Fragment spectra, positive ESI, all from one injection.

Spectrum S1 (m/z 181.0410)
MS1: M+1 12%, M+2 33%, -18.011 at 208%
  57.9352, 0.29
  72.9377, 0.04
  89.0389, 0.24 C7H5+
  90.0465, 0.08
  91.0546, 0.05 C7H7+
  91.9511, 0.04
  95.0496, 0.04
  98.9999, 0.06 C5H4Cl+
  115.0546, 0.65 C9H7+
  116.0626, 0.23 C9H8+•
  116.9723, 0.13
  125.0157, 1.00 C7H6Cl+
  127.0126, 0.11
  128.0622, 0.20 C10H8+•
  139.9887, 0.05
  144.0580, 0.14
  145.0661, 0.04 C10H9O+
  153.0285, 0.06
  181.0421, 0.23 precursor
Annotation: Ion formula C10H10ClO+; adduct and structure open. This ion alone may not settle the call. Elutes at 401 s. Energy setting: 53.

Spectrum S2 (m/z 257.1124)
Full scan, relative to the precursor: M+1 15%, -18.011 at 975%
  53.0391, 0.48 C4H5+
  54.0344, 0.09 C3H4N+
  55.0184, 0.16 C3H3O+
  64.0449, 0.09
  74.9091, 0.09
  80.0497, 0.74 C5H6N+
  81.0577, 0.12
  82.0654, 0.29 C5H8N+
  108.0447, 1.00 C6H6NO+
  125.0714, 0.27 C6H9N2O+
  191.8041, 0.13
  240.0879, 0.38 C11H14NO5+
  257.1147, 0.84 precursor
Annotation: C11H17N2O5+; most likely C11H16N2O5 as [M+H]+. No structure assigned. Elutes at 238 s. Energy setting: 53.
Ranked candidates for C11H16N2O5 [M+H]+: 1-(beta-Ribofuranosyl)-1,4-dihydronicotinamide, NC(=O)C1=CN(C2OC(CO)C(O)C2O)C=CC1 (0.49); other (0.51)

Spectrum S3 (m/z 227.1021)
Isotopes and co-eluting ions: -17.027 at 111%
  51.9425, 0.14
  65.0758, 0.15
  125.0156, 0.57
  126.0192, 1.00 C5H4NO3+
  192.8484, 0.24
  210.0764, 0.45 C10H12NO4+
Annotation: C10H15N2O4+; most likely C10H14N2O4 as [M+H]+. No structure assigned. Elutes at 388 s. Energy setting: 53.
Ranked candidates for C10H14N2O4 [M+H]+: Porphobilinogen, NCc1[nH]cc(CCC(=O)O)c1CC(=O)O (0.30); other (0.70)

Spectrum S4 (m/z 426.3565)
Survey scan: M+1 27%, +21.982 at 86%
  51.9084, 0.01
  52.0545, 0.01
  55.0546, 0.02
  57.0340, 0.11 C3H5O+
  57.0703, 0.05 C4H9+
  58.0655, 0.02
  60.0812, 0.10 C3H10N+
  67.0545, 0.02
  71.0860, 0.02
  75.9763, 0.01
  84.0811, 0.05 C5H10N+
  85.0286, 1.00 C4H5O2+
  86.0320, 0.02
  91.9518, 0.01
  144.1031, 0.02
  146.8641, 0.01
  146.8759, 0.01
  188.8259, 0.01
Annotation: Ion formula C25H48NO4+; adduct and structure open. Likely class: Fatty Acyls. Elutes at 340 s. Energy setting: 53.

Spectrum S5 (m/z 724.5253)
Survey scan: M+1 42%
  53.0390, 0.18 C4H5+
  55.0183, 0.11 C3H3O+
  55.0547, 0.50 C4H7+
  56.9361, 0.06
  57.0339, 0.18 C3H5O+
  57.0703, 0.11 C4H9+
  65.0389, 0.16 C5H5+
  67.0545, 0.62 C5H7+
  69.0337, 0.15 C4H5O+
  69.0702, 0.18 C5H9+
  77.0386, 0.06 C6H5+
  79.0544, 0.59 C6H7+
  81.0703, 0.31 C6H9+
  91.0545, 1.00 C7H7+
  91.9516, 0.21
  93.0700, 0.22 C7H9+
  95.0494, 0.39 C6H7O+
  95.0860, 0.11 C7H11+
  105.0701, 0.28 C8H9+
  118.1188, 0.06
  121.1015, 0.07 C9H13+
  128.0621, 0.07
  155.1727, 0.06
  361.2745, 0.19 C23H37O3+
  364.2595, 0.19
  473.9013, 0.07
  592.4174, 0.08
  724.5288, 0.76 precursor
Annotation: Ion formula C41H75NO7P+; adduct and structure open. Likely class: Glycerophospholipids. Elutes at 417 s. Energy setting: 53.

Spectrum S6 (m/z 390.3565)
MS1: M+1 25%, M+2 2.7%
  57.0703, 0.15 C4H9+
  70.0654, 0.31 C4H8N+
  72.0808, 0.06 C4H10N+
  86.0971, 0.06 C5H12N+
  91.9491, 0.09
  91.9541, 0.06
  132.1022, 0.13 C6H14NO2+
  146.1178, 0.12 C7H16NO2+
  156.1824, 0.05
  328.3222, 0.40 C20H42NO2+
  390.3593, 1.00 precursor
Annotation: Ion formula probably C22H48NO4+. Elutes at 257 s. Energy setting: 53.

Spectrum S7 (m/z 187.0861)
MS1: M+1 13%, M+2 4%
  51.0234, 0.06 C4H3+
  53.0391, 0.05 C4H5+
  60.9496, 0.01
  65.0389, 0.23 C5H5+
  75.0231, 0.02
  77.0389, 0.06 C6H5+
  78.0464, 0.03
  89.0388, 0.07 C7H5+
  90.0469, 0.03
  91.0545, 0.68 C7H7+
  95.0493, 0.23 C6H7O+
  102.0465, 0.02
  103.0547, 0.10 C8H7+
  105.0339, 0.03
  105.0451, 0.08 C6H5N2+
  116.0500, 0.12 C8H6N+
  117.0577, 0.22 C8H7N+•
  118.0654, 0.28 C8H8N+
  121.1130, 0.02
  123.1093, 0.01
  146.0605, 1.00 C9H8NO+
Annotation: Ion formula C11H11N2O+; adduct and structure open. Elutes at 344 s. Energy setting: 53.

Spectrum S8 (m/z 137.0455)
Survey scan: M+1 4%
  55.0296, 0.16 C2H3N2+
  67.9190, 0.07
  73.0443, 0.09
  88.1115, 0.10
  94.0403, 0.10 C4H4N3+
  110.0352, 0.25 C4H4N3O+
  119.0360, 0.26 C5H3N4+
  122.0838, 0.11
  137.0461, 1.00 precursor
Annotation: C5H5N4O+; most likely C5H4N4O as [M+H]+. No structure assigned. Elutes at 290 s. Energy setting: 53.
Ranked candidates for C5H4N4O [M+H]+: Allopurinol, Oc1ncnc2n[nH]cc12 (0.44); Hypoxanthine, Oc1ncnc2nc[nH]c12 (0.13); 1,8-dihydropurin-6-one, O=c1[nH]cnc2c1=NCN=2 (0.06); other (0.37)

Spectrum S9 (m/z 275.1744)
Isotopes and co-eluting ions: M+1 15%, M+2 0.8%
  58.0656, 0.05 C3H8N+
  59.0496, 0.14 C3H7O+
  65.0389, 0.03
  67.0419, 0.07
  70.0652, 0.02
  79.0546, 0.04
  91.0544, 0.05 C7H7+
  95.0495, 0.04
  103.0546, 0.06 C8H7+
  105.0703, 0.13 C8H9+
  115.0545, 0.46 C9H7+
  117.0575, 0.26 C8H7N+•
  130.0655, 0.05 C9H8N+
  131.0493, 0.03
  131.0731, 0.04
  132.0810, 0.16 C9H10N+
  133.0530, 0.07
  133.0651, 0.02
  141.0566, 0.03
  142.0658, 0.05 C10H8N+
  143.0732, 0.09
  159.0685, 0.06
  160.0761, 1.00 C10H10NO+
  217.1349, 0.12 C13H17N2O+
  275.1756, 0.23 precursor
Annotation: Ion formula C16H23N2O2+; adduct and structure open. Likely class: Indoles and derivatives. Elutes at 430 s. Energy setting: 53.

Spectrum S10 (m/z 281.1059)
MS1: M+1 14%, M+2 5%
  52.9411, 0.09
  54.0343, 0.40 C3H4N+
  55.0421, 0.69
  74.0615, 0.11
  81.0450, 0.41 C4H5N2+
  82.0528, 0.54
  121.0753, 0.11
  123.0795, 1.00 C6H9N3+•
  127.0126, 0.13
  215.0492, 0.11
  281.1074, 0.49 precursor
Annotation: Ion formula probably C12H17N4O2S+. Elutes at 327 s. Energy setting: 53.

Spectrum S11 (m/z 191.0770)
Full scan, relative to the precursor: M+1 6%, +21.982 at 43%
  61.0400, 1.00
  88.0396, 0.76 C3H6NO2+
  88.0611, 0.43
  108.9043, 0.53
Annotation: Ion formula C5H11N4O4+; adduct and structure open. Likely class: Carboxylic acids and derivatives. Elutes at 347 s. Energy setting: 53.

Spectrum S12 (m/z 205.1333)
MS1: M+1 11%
  52.9999, 0.04
  57.0620, 0.04
  57.8897, 0.04
  72.9375, 0.10
  74.0603, 0.17 C3H8NO+
  79.0545, 0.17 C6H7+
  91.9513, 0.06
  95.0493, 0.10 C6H7O+
  103.0545, 0.14 C8H7+
  105.0701, 0.48 C8H9+
  107.0731, 0.08
  117.0576, 0.83 C8H7N+•
  120.0807, 0.07 C8H10N+
  132.0812, 0.52 C9H10N+
  149.1079, 0.13 C9H13N2+
  161.1084, 0.07 C10H13N2+
  205.1340, 1.00 precursor
Annotation: C12H17N2O+; most likely C12H16N2O as [M+H]+. No structure assigned. Likely class: Benzene and substituted derivatives. Elutes at 260 s. Energy setting: 53.

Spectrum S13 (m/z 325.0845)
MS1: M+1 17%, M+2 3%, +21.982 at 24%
  71.9894, 0.17
  72.0345, 0.16
  79.0546, 0.29 C6H7+
  95.0497, 0.19 C6H7O+
  105.0338, 0.35 C7H5O+
  106.0654, 0.59 C7H8N+
  116.0499, 0.72 C8H6N+
  134.0602, 1.00 C8H8NO+
  148.8457, 0.16
  162.0551, 0.68 C9H8NO2+
  225.7493, 0.18
Annotation: Formula C14H16N2O5S ([M+H]+), rings plus double bonds: 8. No structure assigned. Elutes at 300 s. Energy setting: 53.

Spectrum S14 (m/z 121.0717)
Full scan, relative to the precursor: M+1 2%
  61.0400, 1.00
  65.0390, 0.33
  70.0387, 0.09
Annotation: Ion formula C2H9N4O2+; adduct and structure open. Elutes at 208 s. Energy setting: 53.

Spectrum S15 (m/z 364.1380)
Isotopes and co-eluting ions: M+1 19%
  60.0401, 0.02
  71.0128, 0.03
  73.0285, 0.05 C3H5O2+
  74.9593, 0.02
  128.0626, 0.03
  144.0815, 0.12 C10H10N+
  145.0891, 0.30 C10H11N+•
  173.0839, 0.95 C11H11NO+•
  188.1075, 1.00 C12H14NO+
  364.1394, 0.25 precursor
Annotation: Level 4: C18H22NO7+. Elutes at 444 s. Energy setting: 53.

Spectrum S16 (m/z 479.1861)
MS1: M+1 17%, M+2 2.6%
  53.0392, 0.12 C4H5+
  55.0183, 0.11 C3H3O+
  55.0547, 0.05 C4H7+
  56.0499, 0.18 C3H6N+
  60.0449, 0.05 C2H6NO+
  61.0291, 0.05 C2H5O2+
  68.0498, 0.13 C4H6N+
  69.0338, 0.31 C4H5O+
  70.0653, 0.14 C4H8N+
  80.0497, 0.11 C5H6N+
  81.0337, 0.14 C5H5O+
  82.0654, 0.06 C5H8N+
  84.0446, 0.40 C4H6NO+
  96.0446, 1.00 C5H6NO+
  97.0289, 0.12 C5H5O2+
  98.0604, 0.12 C5H8NO+
  109.0286, 0.06 C6H5O2+
  110.8844, 0.06
  126.0553, 0.24 C6H8NO2+
  138.0555, 0.84 C7H8NO2+
  144.0662, 0.21 C6H10NO3+
  204.0866, 0.26 C8H14NO5+
  479.1858, 0.16 precursor
Annotation: Ion formula probably C19H31N2O12+. Likely class: Organooxygen compounds. Elutes at 443 s. Energy setting: 53.
Ranked candidates for C19H32N2O13 [M+H-H2O]+: (NAG)(NAM)-None, CC(=O)NC1C(OC2C(CO)OC(O)C(NC(C)=O)C2OC(C)C(=O)O)OC(CO)C(O)C1O (0.07); beta-MurNAc-(1->4)-GlcpNAc, CC(=O)NC1C(O)OC(CO)C(OC2OC(CO)C(O)C(OC(C)C(=O)O)C2NC(C)=O)C1O (0.05); other (0.88)

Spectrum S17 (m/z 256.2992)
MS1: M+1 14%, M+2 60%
  57.0704, 0.40 C4H9+
  58.0655, 0.23 C3H8N+
  71.0860, 0.13 C5H11+
  215.2572, 0.09
  220.7931, 0.07
  256.3004, 1.00 precursor
Annotation: Ion formula C17H38N+; adduct and structure open. Likely class: Organonitrogen compounds. Elutes at 224 s. Energy setting: 53.

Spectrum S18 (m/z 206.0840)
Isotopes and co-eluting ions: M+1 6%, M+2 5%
  50.0207, 0.41
  58.9955, 1.00 C2H3S+
  59.0496, 0.83 C3H7O+
  80.9685, 0.47
  85.0104, 0.59 C4H5S+
  86.0060, 0.94 C3H4NS+
  132.0117, 0.58 C4H6NO2S+
  148.0430, 0.72 C5H10NO2S+
Annotation: Ion formula probably C8H16NO3S+. Elutes at 317 s. Energy setting: 53.

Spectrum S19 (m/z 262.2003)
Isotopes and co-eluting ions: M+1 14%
  53.0391, 0.02 C4H5+
  55.0182, 0.03 C3H3O+
  55.0547, 0.38 C4H7+
  58.0656, 0.05 C3H8N+
  59.0494, 0.05 C3H7O+
  67.0544, 0.04 C5H7+
  69.0701, 0.16 C5H9+
  70.0654, 0.27 C4H8N+
  73.0651, 0.03 C4H9O+
  78.8775, 0.02
  79.0547, 0.02 C6H7+
  83.0496, 0.03 C5H7O+
  88.0759, 0.26 C4H10NO+
  91.9506, 0.04
  95.0498, 0.02 C6H7O+
  95.0858, 0.03 C7H11+
  97.0648, 0.03 C6H9O+
  102.0915, 0.07 C5H12NO+
  106.0865, 0.08 C4H12NO2+
  161.1620, 0.02
  196.0868, 0.03
  231.1862, 0.03
  244.1912, 0.22 C13H26NO3+
  254.8812, 0.02
  262.2019, 1.00 precursor
Annotation: C13H28NO4+; most likely C13H27NO4 as [M+H]+. No structure assigned. Likely class: Fatty Acyls. Elutes at 433 s. Energy setting: 53.
Ranked candidates for C13H27NO4 [M+H]+: O=C(O)CCCCCCCCN(CCO)CCO (in silico) (0.15); other (0.85)

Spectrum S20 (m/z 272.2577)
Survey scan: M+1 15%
  55.9884, 0.03
  57.0703, 0.07 C4H9+
  58.0656, 1.00 C3H8N+
  91.9487, 0.04
  92.9596, 0.04
  212.2384, 0.17 C14H30N+
  272.2591, 0.55 precursor
Annotation: Ion formula C16H34NO2+; adduct and structure open. Elutes at 367 s. Energy setting: 53.
Ranked candidates for C16H33NO2 [M+H]+: 2-(Dodecyldimethylammonio)acetate, CCCCCCCCCCCC[N+](C)(C)CC(=O)[O-] (0.11); methyl 2-[dodecyl(methyl)amino]acetate, CCCCCCCCCCCCN(C)CC(=O)OC (0.04); other (0.85)

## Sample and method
Organism: Rattus norvegicus
MS platform: Thermo Q Exactive Orbitrap
Preparation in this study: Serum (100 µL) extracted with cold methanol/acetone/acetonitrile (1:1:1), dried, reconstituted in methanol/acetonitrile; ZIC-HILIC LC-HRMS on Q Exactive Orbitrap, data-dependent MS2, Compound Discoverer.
Time: 3 weeks treatment
Material: serum
Health: control (group housed)
Treatment: vehicle (saline)
Sample: group: Control
Title: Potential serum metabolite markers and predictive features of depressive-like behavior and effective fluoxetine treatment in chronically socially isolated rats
